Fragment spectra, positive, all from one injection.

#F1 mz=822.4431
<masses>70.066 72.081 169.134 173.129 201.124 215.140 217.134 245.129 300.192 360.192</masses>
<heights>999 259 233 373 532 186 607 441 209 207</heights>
<ann>"C4H8N+" "C4H10N+" "C9H17N2O+" "C8H17N2O2+" "C9H17N2O3+" "C10H19N2O3+" "C13H17N2O+" "C14H17N2O2+" "C14H26N3O4+" ""</ann>
Identity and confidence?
Ion formula C42H60N7O10+; adduct and structure open. Class: Carboxylic acids and derivatives. Estimated probability 0.99. Eluted at 6.8 min.

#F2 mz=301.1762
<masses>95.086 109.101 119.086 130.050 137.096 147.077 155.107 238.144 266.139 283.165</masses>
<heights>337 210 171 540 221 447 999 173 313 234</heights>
<ann>"C7H11+" "C8H13+" "C9H11+" "C5H8NO3+" "C9H13O+" "C5H11N2O3+" "C9H15O2+" "C13H20NO3+" "C14H20NO4+" "C14H23N2O4+"</ann>
Best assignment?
C14H25N2O5+; most likely C14H24N2O5 as [M+H]+. No structure assigned. Class: Carboxylic acids and derivatives. Estimated probability 0.96. Eluted at 6.9 min.

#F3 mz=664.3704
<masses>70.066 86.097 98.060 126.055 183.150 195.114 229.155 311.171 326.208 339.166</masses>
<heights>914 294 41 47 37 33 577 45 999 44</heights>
<ann>"C4H8N+" "C5H12N+" "C5H8NO+" "C6H8NO2+" "" "" "C11H21N2O3+" "" "C16H28N3O4+" ""</ann>
Identity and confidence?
Ion formula C31H50N7O9+; adduct and structure open. Class: Polypeptides. Estimated probability 0.95. Eluted at 6.9 min.

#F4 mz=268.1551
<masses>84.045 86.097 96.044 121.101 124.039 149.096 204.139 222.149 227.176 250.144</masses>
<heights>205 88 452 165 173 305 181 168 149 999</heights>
<ann>"C4H6NO+" "C5H12N+" "C5H6NO+" "C9H13+" "C6H6NO2+" "C10H13O+" "C13H18NO+" "C13H20NO2+" "" "C14H20NO3+"</ann>
Best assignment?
Best ion formula, uncertain: C14H22NO4+. Estimated probability 0.82. Eluted at 6.9 min.

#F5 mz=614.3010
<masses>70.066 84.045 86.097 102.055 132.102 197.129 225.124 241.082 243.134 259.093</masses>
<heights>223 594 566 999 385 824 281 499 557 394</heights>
<ann>"C4H8N+" "C4H6NO+" "C5H12N+" "C4H8NO2+" "C6H14NO2+" "C10H17N2O2+" "C11H17N2O3+" "C10H13N2O5+" "C11H19N2O4+" "C10H15N2O6+"</ann>
What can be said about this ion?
C27H44N5O11+; most likely C27H43N5O11 as [M+H]+. No structure assigned. Class: Polypeptides. Estimated probability 0.96. Eluted at 7.0 min.
Chance of each structure for C27H43N5O11 [M+H]+: CC(C)CC(NC(=O)C(CCC(=O)O)NC(=O)C(CCC(=O)O)NC(=O)C(CC(C)C)NC(=O)C1CCC(=O)N1)C(=O)O (in silico): 0.11; CCC(C)C(NC(=O)C(CCC(=O)O)NC(=O)C(CCC(=O)O)NC(=O)C(NC(=O)C1CCC(=O)N1)C(C)CC)C(=O)O (in silico): 0.05; other: 0.84

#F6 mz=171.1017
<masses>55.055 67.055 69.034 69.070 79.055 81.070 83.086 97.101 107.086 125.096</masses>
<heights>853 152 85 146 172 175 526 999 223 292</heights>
<ann>"C4H7+" "C5H7+" "C4H5O+" "C5H9+" "C6H7+" "C6H9+" "C6H11+" "C7H13+" "C8H11+" "C8H13O+"</ann>
What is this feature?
Ion formula C9H15O3+; adduct and structure open. Class: Lactones. Estimated probability 1.00. Eluted at 7.0 min.

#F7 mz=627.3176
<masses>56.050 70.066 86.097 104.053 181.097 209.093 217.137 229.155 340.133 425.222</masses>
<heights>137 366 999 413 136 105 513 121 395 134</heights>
<ann>"C3H6N+" "C4H8N+" "C5H12N+" "C4H10NS+" "C9H13N2O2+" "C10H13N2O3+" "C10H21N2OS+" "C11H21N2O3+" "" ""</ann>
Which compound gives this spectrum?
C28H47N6O8S+; most likely C28H46N6O8S as [M+H]+. No structure assigned. Class: Polypeptides. Estimated probability 0.98. Eluted at 7.0 min.
Chance of each structure for C28H46N6O8S [M+H]+: CCC(C)C(NC(=O)C(CCSC)NC(=O)C1CCCN1C(=O)C1CCC(=O)N1)C(=O)NCC(=O)NC(C(=O)O)C(C)C (in silico): 0.18; other: 0.82

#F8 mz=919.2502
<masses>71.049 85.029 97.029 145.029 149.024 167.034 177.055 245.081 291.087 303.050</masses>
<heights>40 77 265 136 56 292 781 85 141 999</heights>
<ann>"C4H7O+" "C4H5O2+" "C5H5O2+" "C9H5O2+" "C8H5O3+" "C8H7O4+" "C10H9O3+" "C14H13O4+" "C15H15O6+" "C15H11O7+"</ann>
What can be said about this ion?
Ion formula C42H47O23+; adduct and structure open. Class: Flavonoids. Estimated probability 1.00. Eluted at 7.0 min.

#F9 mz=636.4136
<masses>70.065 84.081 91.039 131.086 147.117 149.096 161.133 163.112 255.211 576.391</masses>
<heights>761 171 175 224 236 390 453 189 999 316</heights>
<ann>"C4H8N+" "C5H10N+" "C3H7O3+" "C10H11+" "C11H15+" "C10H13O+" "C12H17+" "C11H15O+" "C19H27+" "C33H54NO7+"</ann>
Best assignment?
C35H58NO9+; most likely C35H57NO9 as [M+H]+. No structure assigned. Class: Steroids and steroid derivatives. Estimated probability 0.90. Eluted at 7.0 min.
Chance of each structure for C35H57NO9 [M+H]+: CC(=O)OC1CC(C)CNC12OC1CC3C4CCC5CC(OC6OC(CO)C(O)C(O)C6O)CCC5(C)C4CCC3(C)C1C2C (in silico): 0.18; other: 0.82

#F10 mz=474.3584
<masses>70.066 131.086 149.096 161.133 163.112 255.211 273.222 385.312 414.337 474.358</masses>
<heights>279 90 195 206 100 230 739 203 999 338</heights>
<ann>"C4H8N+" "C10H11+" "C10H13O+" "C12H17+" "C11H15O+" "C19H27+" "C19H29O+" "" "C27H44NO2+" "C29H48NO4+ (precursor)"</ann>
Which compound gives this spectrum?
Ion formula C29H48NO4+; adduct and structure open. Class: Steroids and steroid derivatives. Estimated probability 1.00. Eluted at 7.0 min.

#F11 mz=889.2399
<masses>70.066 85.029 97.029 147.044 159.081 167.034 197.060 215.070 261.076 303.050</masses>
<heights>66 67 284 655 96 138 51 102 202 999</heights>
<ann>"" "C4H5O2+" "C5H5O2+" "C9H7O2+" "C11H11O+" "C8H7O4+" "C13H9O2+" "C13H11O3+" "C14H13O5+" "C15H11O7+"</ann>
Annotation?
Ion formula C41H45O22+; adduct and structure open. Class: Flavonoids. Estimated probability 0.98. Eluted at 7.1 min.

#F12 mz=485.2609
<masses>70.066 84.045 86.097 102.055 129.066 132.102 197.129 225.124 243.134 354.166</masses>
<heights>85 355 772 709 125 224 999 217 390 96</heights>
<ann>"C4H8N+" "C4H6NO+" "C5H12N+" "C4H8NO2+" "C5H9N2O2+" "C6H14NO2+" "C10H17N2O2+" "C11H17N2O3+" "C11H19N2O4+" "C16H24N3O6+"</ann>
Best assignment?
C22H37N4O8+; most likely C22H36N4O8 as [M+H]+. No structure assigned. Class: Polypeptides. Estimated probability 0.91. Eluted at 7.1 min.

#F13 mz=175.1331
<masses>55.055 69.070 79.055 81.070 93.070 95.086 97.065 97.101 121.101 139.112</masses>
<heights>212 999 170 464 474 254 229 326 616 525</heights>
<ann>"C4H7+" "C5H9+" "C6H7+" "C6H9+" "C7H9+" "C7H11+" "C6H9O+" "C7H13+" "C9H13+" "C9H15O+"</ann>
Annotation?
C9H19O3+; most likely C9H18O3 as [M+H]+. No structure assigned. Estimated probability 0.98. Eluted at 7.1 min.
Chance of each structure for C9H18O3 [M+H]+: 9-Hydroxynonanoic acid, O=C(O)CCCCCCCCO: 0.11; Nonanoic acid, 3-hydroxy-, (S)-, CCCCCCC(O)CC(=O)O: 0.04; other: 0.85

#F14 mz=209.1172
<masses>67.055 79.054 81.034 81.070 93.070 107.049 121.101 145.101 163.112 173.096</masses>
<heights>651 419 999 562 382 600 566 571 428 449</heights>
<ann>"C5H7+" "C6H7+" "C5H5O+" "C6H9+" "C7H9+" "C7H7O+" "C9H13+" "C11H13+" "C11H15O+" "C12H13O+"</ann>
What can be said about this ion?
Ion formula C12H17O3+; adduct and structure open. Estimated probability 1.00. Eluted at 7.1 min.

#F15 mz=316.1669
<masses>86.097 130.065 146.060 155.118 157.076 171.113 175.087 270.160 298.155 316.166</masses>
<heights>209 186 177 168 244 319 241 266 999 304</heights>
<ann>"C5H12N+" "C9H8N+" "C9H8NO+" "C8H15N2O+" "C10H9N2+" "C8H15N2O2+" "C10H11N2O+" "C16H20N3O+" "C17H20N3O2+" "C17H22N3O3+ (precursor)"</ann>
What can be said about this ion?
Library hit: CC(C)CC1NC(=O)C2CC3(O)c4ccccc4NC3N2C1=O; C17H21N3O3; [M+H]+. A positional isomer or stereoisomer could give the same spectrum. Belongs to Organoheterocyclic compounds / Indoles and derivatives. Eluted at 7.1 min.

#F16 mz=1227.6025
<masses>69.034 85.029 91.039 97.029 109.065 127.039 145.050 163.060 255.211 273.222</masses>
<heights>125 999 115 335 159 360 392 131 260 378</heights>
<ann>"C4H5O+" "C4H5O2+" "C3H7O3+" "C5H5O2+" "C7H9O+" "C6H7O3+" "C6H9O4+" "C6H11O5+" "C19H27+" "C19H29O+"</ann>
Identity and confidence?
Ion formula C57H95O28+; adduct and structure open. Class: Steroids and steroid derivatives. Estimated probability 0.97. Eluted at 7.2 min.

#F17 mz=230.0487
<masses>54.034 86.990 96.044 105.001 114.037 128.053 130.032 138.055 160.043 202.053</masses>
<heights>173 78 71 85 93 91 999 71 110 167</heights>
<ann>"C3H4N+" "C3H3OS+" "C5H6NO+" "C3H5O2S+" "C5H8NS+" "C6H10NS+" "C5H8NOS+" "C7H8NO2+" "C6H10NO2S+" "C8H12NO3S+"</ann>
Annotation?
Best ion formula, uncertain: C9H12NO4S+. Estimated probability 0.70. Eluted at 7.2 min.

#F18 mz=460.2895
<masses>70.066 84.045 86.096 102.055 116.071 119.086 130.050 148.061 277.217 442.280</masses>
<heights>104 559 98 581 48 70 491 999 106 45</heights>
<ann>"" "C4H6NO+" "" "C4H8NO2+" "" "" "C5H8NO3+" "C5H10NO4+" "C18H29O2+" "C23H40NO7+"</ann>
Best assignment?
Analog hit: 3-hydroxyhexadecanoyl glutamic acid | CCCCCCCCCCCCCC(O)CC(=O)NC(CCC(=O)O)C(=O)O | [M+H]+ | delta +58.0055 | +C2H2O2. (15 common, 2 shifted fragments) That gives C23H41NO8 ([M+H]+). The link is tentative. Eluted at 7.3 min.

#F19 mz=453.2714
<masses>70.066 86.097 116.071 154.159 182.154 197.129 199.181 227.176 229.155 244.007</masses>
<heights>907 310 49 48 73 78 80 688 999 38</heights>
<ann>"C4H8N+" "C5H12N+" "C5H10NO2+" "C10H20N+" "C11H20NO+" "C10H17N2O2+" "C11H23N2O+" "C12H23N2O2+" "C11H21N2O3+" ""</ann>
What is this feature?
Ion formula C22H37N4O6+; adduct and structure open. Estimated probability 1.00. Eluted at 7.3 min.

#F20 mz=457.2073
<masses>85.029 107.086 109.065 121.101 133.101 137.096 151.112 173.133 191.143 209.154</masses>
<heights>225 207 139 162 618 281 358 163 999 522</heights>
<ann>"C4H5O2+" "C8H11+" "C7H9O+" "C9H13+" "C10H13+" "C9H13O+" "C10H15O+" "C13H17+" "C13H19O+" "C13H21O2+"</ann>
Annotation?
Ion formula C22H33O10+; adduct and structure open. Class: Fatty Acyls. Estimated probability 1.00. Eluted at 7.3 min.

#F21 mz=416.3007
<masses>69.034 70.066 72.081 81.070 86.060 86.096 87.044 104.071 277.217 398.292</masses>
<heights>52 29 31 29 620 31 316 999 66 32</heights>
<ann>"C4H5O+" "" "" "C6H9+" "C4H8NO+" "" "C4H7O2+" "C4H10NO2+" "" "C22H40NO5+"</ann>
Which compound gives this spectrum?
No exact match. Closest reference: 3-hydroxyhexadecanoyl GABA, CCCCCCCCCCCCCC(O)CC(=O)NCCCC(=O)O ([M+H]+ 358.2952), shifted by +58.0055 (+C2H2O2). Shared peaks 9, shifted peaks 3. That gives C22H41NO6 ([M+H]+). The link is tentative. Eluted at 7.3 min.

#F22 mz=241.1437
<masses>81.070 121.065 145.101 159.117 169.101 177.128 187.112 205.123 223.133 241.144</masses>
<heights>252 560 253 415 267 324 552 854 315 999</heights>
<ann>"C6H9+" "C8H9O+" "C11H13+" "C12H15+" "C13H13+" "C12H17O+" "C13H15O+" "C13H17O2+" "C13H19O3+" "C13H21O4+ (precursor)"</ann>
What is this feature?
Ion formula C13H21O4+; adduct and structure open. Estimated probability 1.00. Eluted at 7.4 min.

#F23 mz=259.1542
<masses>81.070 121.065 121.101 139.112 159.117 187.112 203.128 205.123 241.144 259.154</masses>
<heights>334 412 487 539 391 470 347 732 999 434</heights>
<ann>"C6H9+" "C8H9O+" "C9H13+" "C9H15O+" "C12H15+" "C13H15O+" "C10H19O4+" "C13H17O2+" "C13H21O4+" "C13H23O5+ (precursor)"</ann>
What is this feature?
C13H23O5+; most likely C13H22O5 as [M+H]+. No structure assigned. Estimated probability 0.96. Eluted at 7.4 min.
Chance of each structure for C13H22O5 [M+H]+: O=C(O)CCCCCCCCC(=O)CCC(=O)O (in silico): 0.12; 7-oxotridecanedioic acid, O=C(O)CCCCCC(=O)CCCCCC(=O)O: 0.04; other: 0.84

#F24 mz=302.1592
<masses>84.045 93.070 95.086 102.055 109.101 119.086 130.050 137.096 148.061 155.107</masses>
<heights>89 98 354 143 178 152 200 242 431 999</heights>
<ann>"C4H6NO+" "C7H9+" "C7H11+" "C4H8NO2+" "C8H13+" "C9H11+" "C5H8NO3+" "C9H13O+" "C5H10NO4+" "C9H15O2+"</ann>
Which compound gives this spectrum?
C14H24NO6+; most likely C14H23NO6 as [M+H]+. No structure assigned. Class: Carboxylic acids and derivatives. Estimated probability 0.92. Eluted at 7.4 min.

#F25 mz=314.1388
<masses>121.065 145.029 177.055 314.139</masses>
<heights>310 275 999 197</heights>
<ann>"C8H9O+" "C9H5O2+" "C10H9O3+" "C18H20NO4+ (precursor)"</ann>
Best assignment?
Ion formula C18H20NO4+; adduct and structure open. Class: Phenols. Estimated probability 1.00. Eluted at 7.5 min.

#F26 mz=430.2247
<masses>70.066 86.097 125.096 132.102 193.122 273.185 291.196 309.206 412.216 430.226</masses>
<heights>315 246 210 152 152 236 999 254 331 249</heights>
<ann>"C4H8N+" "C5H12N+" "C8H13O+" "C6H14NO2+" "C12H17O2+" "C18H25O2+" "C18H27O3+" "C18H29O4+" "C21H34NO5S+" "C21H36NO6S+ (precursor)"</ann>
Annotation?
C21H36NO6S+; most likely C21H35NO6S as [M+H]+. No structure assigned. Estimated probability 0.90. Eluted at 7.7 min.

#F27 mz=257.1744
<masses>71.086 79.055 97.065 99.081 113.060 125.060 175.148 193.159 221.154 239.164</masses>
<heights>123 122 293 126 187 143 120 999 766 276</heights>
<ann>"C5H11+" "C6H7+" "C6H9O+" "C6H11O+" "C6H9O2+" "C7H9O2+" "C13H19+" "C13H21O+" "C14H21O2+" "C14H23O3+"</ann>
What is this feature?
Ion formula C14H25O4+; adduct and structure open. Estimated probability 1.00. Eluted at 7.8 min.

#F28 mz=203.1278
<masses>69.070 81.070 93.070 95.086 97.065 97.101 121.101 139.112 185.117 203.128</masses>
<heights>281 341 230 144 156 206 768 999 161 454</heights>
<ann>"C5H9+" "C6H9+" "C7H9+" "C7H11+" "C6H9O+" "C7H13+" "C9H13+" "C9H15O+" "" "C10H19O4+ (precursor)"</ann>
Which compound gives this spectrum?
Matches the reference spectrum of Sebacic acid. Formula C10H18O4, ion [M+H]+, structure OC(=O)CCCCCCCCC(=O)O. Lipid shorthand: FA 10:1;O2. Regioisomers cannot be ruled out by MS2. Belongs to Lipids and lipid-like molecules / Fatty Acyls. Eluted at 7.9 min.

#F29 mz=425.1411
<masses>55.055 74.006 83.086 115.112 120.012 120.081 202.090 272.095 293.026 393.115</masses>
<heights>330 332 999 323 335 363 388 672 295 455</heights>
<ann>"C4H7+" "C2H4NS+" "C6H11+" "C7H15O+" "C3H6NO2S+" "C8H10N+" "C9H16NO2S+" "C12H18NO4S+" "C9H13N2O5S2+" "C15H25N2O6S2+"</ann>
Annotation?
C16H29N2O7S2+; most likely C16H28N2O7S2 as [M+H]+. No structure assigned. Class: Carboxylic acids and derivatives. Estimated probability 0.97. Eluted at 7.9 min.

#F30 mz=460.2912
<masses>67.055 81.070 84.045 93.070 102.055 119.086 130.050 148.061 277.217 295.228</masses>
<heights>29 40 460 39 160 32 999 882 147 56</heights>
<ann>"" "" "C4H6NO+" "" "C4H8NO2+" "" "C5H8NO3+" "C5H10NO4+" "C18H29O2+" "C18H31O3+"</ann>
What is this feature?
C23H42NO8+; most likely C23H41NO8 as [M+H]+. No structure assigned. Class: Carboxylic acids and derivatives. Estimated probability 0.95. Eluted at 8.0 min.

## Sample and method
Species: Bacteroides thetaiotaomicron
MS platform: Q Exactive
Preparation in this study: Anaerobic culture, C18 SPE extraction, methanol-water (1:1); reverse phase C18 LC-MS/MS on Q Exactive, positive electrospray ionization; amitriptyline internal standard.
Sample metadata: medium: PSB; method: C18 reverse phase, positive mode, Q Exactive; treatment: Tomato extract; time: 72 h; extract: C18 SPE, methanol-water (1:1); strain: VPI-5482
Study: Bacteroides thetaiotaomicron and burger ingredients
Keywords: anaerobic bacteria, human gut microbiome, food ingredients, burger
